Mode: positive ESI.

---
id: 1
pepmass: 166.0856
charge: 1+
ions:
- [113.060, 85, "C6H9O2+ loss of C3H3N"]
- [120.080, 651, "C8H10N+ loss of CH2O2"]
- [121.970, 127]
- [123.083, 146]
- [125.983, 148]
- [134.061, 61, "C8H8NO+ loss of CH4O"]
- [143.997, 120]
- [166.087, 999, "precursor"]
C9H12NO2+; most likely C9H11NO2 as [M+H]+. No structure assigned. RT = 0.8 min.
Chance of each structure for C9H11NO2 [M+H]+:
  Phenylalanine, NC(Cc1ccccc1)C(=O)O (0.10)
  none of these (0.90)

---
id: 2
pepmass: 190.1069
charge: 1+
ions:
- [93.069, 107, "C7H9+ loss of CH7NO4"]
- [118.088, 166, "C5H12NO2+ loss of C3H4O2"]
- [127.034, 113]
- [144.103, 787, "C7H14NO2+ loss of CH2O2"]
- [145.103, 101]
- [155.103, 101]
- [157.082, 130]
- [168.051, 115]
- [172.101, 225]
- [190.108, 999, "precursor"]
The ion is C8H16NO4+. RT = 1.9 min

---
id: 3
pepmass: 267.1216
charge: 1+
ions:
- [159.081, 143, "C11H11O+"]
- [187.074, 55]
- [189.090, 59, "C12H13O2+ loss of C2H6O3"]
- [204.077, 71]
- [207.065, 58, "C11H11O4+ loss of C3H8O"]
- [219.104, 58]
- [249.113, 999, "C14H17O4+ loss of H2O"]
- [249.149, 47]
- [250.115, 154]
- [267.124, 86, "precursor"]
C14H19O5+; most likely C14H18O5 as [M+H]+. No structure assigned. RT = 2.5 min

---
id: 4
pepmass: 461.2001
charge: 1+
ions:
- [89.060, 404, "C4H9O2+"]
- [133.049, 999, "C5H9O4+"]
- [133.085, 753, "C6H13O3+"]
- [149.063, 323]
- [173.100, 417]
- [209.117, 760, "C12H17O3+"]
- [245.117, 794, "C15H17O3+"]
- [257.120, 297]
- [263.129, 410, "C15H19O4+"]
- [459.280, 710]
The ion is C21H33O11+. RT = 2.5 min

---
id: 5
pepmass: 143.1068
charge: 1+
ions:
- [84.961, 65]
- [97.101, 428, "C7H13+ loss of CH2O2"]
- [98.101, 49]
- [107.084, 69, "C8H11+ loss of 2 H2O"]
- [125.097, 999, "C8H13O+ loss of H2O"]
- [131.975, 140]
- [143.105, 755, "precursor"]
C8H15O2+; most likely C8H14O2 as [M+H]+. No structure assigned. Likely class: Lactones. RT = 2.7 min.
Chance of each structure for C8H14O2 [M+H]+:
  CCCC1CCCC(=O)O1 (0.21)
  gamma-Octanolactone, CCCCC1CCC(=O)O1 (0.12)
  none of these (0.67)

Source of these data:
Sample origin: Homo sapiens
Acquired on: maXis
Preparation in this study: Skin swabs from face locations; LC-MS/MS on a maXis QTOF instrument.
Time: day 1, 8 hours after first use
Treatment: Colgate facial cleanser
Material: facial skin swab
Dataset: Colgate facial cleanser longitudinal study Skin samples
